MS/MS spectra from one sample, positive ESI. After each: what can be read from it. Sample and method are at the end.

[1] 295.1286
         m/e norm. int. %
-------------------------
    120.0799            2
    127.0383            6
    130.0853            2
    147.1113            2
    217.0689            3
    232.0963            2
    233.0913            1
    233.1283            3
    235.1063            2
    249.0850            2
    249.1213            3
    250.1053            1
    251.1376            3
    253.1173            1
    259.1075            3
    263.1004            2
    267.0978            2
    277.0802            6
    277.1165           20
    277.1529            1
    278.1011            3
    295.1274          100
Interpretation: The ion is C14H19N2O5+. Retention time: 90 s.
Annotated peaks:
  295.1274 = precursor
  278.1011 = C14H16NO5+
  277.1165 = C14H17N2O4+
  259.1075 = C14H15N2O3+
  253.1173 = C12H17N2O4+
  251.1376 = C13H19N2O3+
  250.1053 = C13H16NO4+
  249.1213 = C13H17N2O3+
  249.0850 = C12H13N2O4+
  235.1063 = C12H15N2O3+
  233.1283 = C13H17N2O2+
  233.0913 = C12H13N2O3+
  232.0963 = C13H14NO3+
  147.1113 = C6H15N2O2+
  130.0853 = C6H12NO2+
  127.0383 = C6H7O3+
  120.0799 = C8H10N+

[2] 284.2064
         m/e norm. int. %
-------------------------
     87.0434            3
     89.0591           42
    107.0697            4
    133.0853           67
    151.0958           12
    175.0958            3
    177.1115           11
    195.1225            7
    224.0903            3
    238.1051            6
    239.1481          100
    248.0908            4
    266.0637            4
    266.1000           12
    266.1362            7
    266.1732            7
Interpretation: C12H30NO6+; most likely C12H26O6 as [M+NH4]+. No structure assigned. Class: Organooxygen compounds. Retention time: 124 s.
Structure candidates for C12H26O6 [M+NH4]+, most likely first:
  3,6,9,12,15-Pentaoxaheptadecan-1-ol, CCOCCOCCOCCOCCOCCO, p=41%
  other, p=59%
Annotated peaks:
  239.1481 = C10H23O6+
  195.1225 = C8H19O5+
  151.0958 = C6H15O4+
  133.0853 = C6H13O3+
  107.0697 = C4H11O3+
  89.0591 = C4H9O2+

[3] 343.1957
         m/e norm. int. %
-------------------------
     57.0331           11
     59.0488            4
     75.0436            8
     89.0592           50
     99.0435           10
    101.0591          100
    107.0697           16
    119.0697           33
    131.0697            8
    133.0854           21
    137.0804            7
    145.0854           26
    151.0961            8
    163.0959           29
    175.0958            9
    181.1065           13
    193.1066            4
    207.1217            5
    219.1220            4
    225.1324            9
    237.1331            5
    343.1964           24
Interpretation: C14H31O9+; most likely C14H30O9 as [M+H]+. No structure assigned. Retention time: 123 s.
Annotated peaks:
  343.1964 = precursor
  237.1331 = C10H21O6+
  225.1324 = C9H21O6+
  207.1217 = C9H19O5+
  193.1066 = C8H17O5+
  181.1065 = C7H17O5+
  175.0958 = C8H15O4+
  163.0959 = C7H15O4+
  151.0961 = C6H15O4+
  145.0854 = C7H13O3+
  137.0804 = C5H13O4+
  133.0854 = C6H13O3+
  131.0697 = C6H11O3+
  119.0697 = C5H11O3+
  107.0697 = C4H11O3+
  101.0591 = C5H9O2+
  99.0435 = C5H7O2+
  89.0592 = C4H9O2+
  75.0436 = C3H7O2+
  57.0331 = C3H5O+

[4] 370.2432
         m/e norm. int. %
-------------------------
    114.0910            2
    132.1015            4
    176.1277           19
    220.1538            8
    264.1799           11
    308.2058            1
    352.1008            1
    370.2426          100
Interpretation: C16H36NO8+; most likely C16H35NO8 as [M+H]+. No structure assigned. Retention time: 120 s.
Structure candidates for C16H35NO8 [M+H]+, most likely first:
  OCCOCCOCCNCCOCCOCCOCCOCCO, p=30%
  OCCOCCOCCN(CCOCCO)CCOCCOCCO, p=19%
  OCCOCCNCCOCCOCCOCCOCCOCCO, p=7%
  other, p=44%
Annotated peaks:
  370.2426 = precursor
  308.2058 = C14H30NO6+
  264.1799 = C12H26NO5+
  220.1538 = C10H22NO4+
  176.1277 = C8H18NO3+
  132.1015 = C6H14NO2+
  114.0910 = C6H12NO+

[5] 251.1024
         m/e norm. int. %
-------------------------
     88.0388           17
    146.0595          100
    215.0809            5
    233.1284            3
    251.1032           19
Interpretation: C12H15N2O4+; most likely C12H14N2O4 as [M+H]+. No structure assigned. Retention time: 121 s.
Structure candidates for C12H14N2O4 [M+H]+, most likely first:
  COC(=O)C(N)CC1(O)C(=O)Nc2ccccc21 (in silico), p=10%
  other, p=90%
Annotated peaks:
  251.1032 = precursor
  215.0809 = C12H11N2O2+
  146.0595 = C9H8NO+
  88.0388 = C3H6NO2+

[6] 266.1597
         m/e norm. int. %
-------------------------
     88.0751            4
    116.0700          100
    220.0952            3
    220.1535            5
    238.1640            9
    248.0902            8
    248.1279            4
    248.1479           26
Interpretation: C11H24NO6+; most likely C11H23NO6 as [M+H]+. No structure assigned. Retention time: 119 s.
Annotated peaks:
  248.1479 = C11H22NO5+
  238.1640 = C10H24NO5+
  220.1535 = C10H22NO4+
  116.0700 = C5H10NO2+
  88.0751 = C4H10NO+

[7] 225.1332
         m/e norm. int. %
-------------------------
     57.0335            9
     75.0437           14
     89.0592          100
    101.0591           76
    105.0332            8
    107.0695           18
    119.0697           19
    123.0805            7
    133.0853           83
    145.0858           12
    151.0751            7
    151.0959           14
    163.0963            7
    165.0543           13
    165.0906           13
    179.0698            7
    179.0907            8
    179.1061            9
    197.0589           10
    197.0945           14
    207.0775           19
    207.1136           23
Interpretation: C9H21O6+; most likely C9H20O6 as [M+H]+. No structure assigned. Retention time: 81 s.
Structure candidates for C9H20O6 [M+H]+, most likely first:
  3-[2-[2-(2-hydroxyethoxy)ethoxy]ethoxy]propane-1,2-diol, OCCOCCOCCOCC(O)CO, p=10%
  OCCOCCOCC(O)COCCO, p=6%
  other, p=84%
Annotated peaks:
  179.0907 = C7H15O5+
  163.0963 = C7H15O4+
  151.0959 = C6H15O4+
  145.0858 = C7H13O3+
  133.0853 = C6H13O3+
  123.0805 = C8H11O+
  119.0697 = C5H11O3+
  107.0695 = C4H11O3+
  105.0332 = C7H5O+
  101.0591 = C5H9O2+
  89.0592 = C4H9O2+
  75.0437 = C3H7O2+
  57.0335 = C3H5O+

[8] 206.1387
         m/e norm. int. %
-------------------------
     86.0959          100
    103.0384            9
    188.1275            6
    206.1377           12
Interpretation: The ion is C9H20NO4+. Class: Carboxylic acids and derivatives. Retention time: 62 s.
Annotated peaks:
  206.1377 = precursor
  188.1275 = C9H18NO3+
  103.0384 = C4H7O3+
  86.0959 = C5H12N+

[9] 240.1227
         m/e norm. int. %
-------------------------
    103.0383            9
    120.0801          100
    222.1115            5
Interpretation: The ion is C12H18NO4+. Retention time: 106 s.
Annotated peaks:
  222.1115 = C12H16NO3+
  120.0801 = C8H10N+
  103.0383 = C4H7O3+

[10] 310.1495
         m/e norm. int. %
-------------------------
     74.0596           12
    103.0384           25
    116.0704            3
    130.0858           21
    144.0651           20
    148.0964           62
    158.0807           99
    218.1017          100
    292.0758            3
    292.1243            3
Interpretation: C12H24NO8+; most likely C12H23NO8 as [M+H]+. No structure assigned. Retention time: 57 s.
Structure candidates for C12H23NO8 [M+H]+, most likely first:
  COC1OC(CC2(CO)NCC(O)C2O)C(O)C(O)C1O, p=7%
  COC1OC(CN2CC(O)C(O)C2CO)C(O)C(O)C1O, p=5%
  other, p=88%
Annotated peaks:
  218.1017 = C9H16NO5+
  158.0807 = C7H12NO3+
  148.0964 = C6H14NO3+
  144.0651 = C6H10NO3+
  130.0858 = C6H12NO2+
  103.0384 = C4H7O3+
  74.0596 = C3H8NO+

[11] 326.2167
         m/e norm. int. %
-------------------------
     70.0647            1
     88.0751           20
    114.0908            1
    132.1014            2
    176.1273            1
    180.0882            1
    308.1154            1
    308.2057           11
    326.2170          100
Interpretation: C14H32NO7+; most likely C14H31NO7 as [M+H]+. No structure assigned. Retention time: 107 s.
Structure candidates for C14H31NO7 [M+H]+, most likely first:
  OCCNCCOCCOCCOCCOCCOCCO, p=49%
  OCCOCCOCCOCCOCCN(CCO)CCO (in silico), p=4%
  other, p=47%
Annotated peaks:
  326.2170 = precursor
  308.2057 = C14H30NO6+
  176.1273 = C8H18NO3+
  132.1014 = C6H14NO2+
  114.0908 = C6H12NO+
  88.0751 = C4H10NO+
  70.0647 = C4H8N+

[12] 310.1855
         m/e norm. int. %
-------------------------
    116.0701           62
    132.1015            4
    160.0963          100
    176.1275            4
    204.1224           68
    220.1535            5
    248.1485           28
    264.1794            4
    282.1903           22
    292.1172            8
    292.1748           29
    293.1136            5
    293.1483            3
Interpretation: C13H28NO7+; most likely C13H27NO7 as [M+H]+. No structure assigned. Retention time: 145 s.
Annotated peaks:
  292.1748 = C13H26NO6+
  282.1903 = C12H28NO6+
  264.1794 = C12H26NO5+
  248.1485 = C11H22NO5+
  220.1535 = C10H22NO4+
  204.1224 = C9H18NO4+
  176.1275 = C8H18NO3+
  160.0963 = C7H14NO3+
  132.1015 = C6H14NO2+
  116.0701 = C5H10NO2+

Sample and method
Source given for the study: environmental samples
Mass spectrometer: LTQ Orbitrap Elite
Preparation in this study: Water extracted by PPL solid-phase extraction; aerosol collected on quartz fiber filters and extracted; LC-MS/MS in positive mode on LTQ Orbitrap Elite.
This injection: site: Border Field; latitude and longitude as deposited: 32.54 N, 117.13 W; method: LC-MS/MS positive mode, LTQ Orbitrap Elite; material: seawater or river water; extract: PPL solid-phase extraction; setting: surf zone
Project: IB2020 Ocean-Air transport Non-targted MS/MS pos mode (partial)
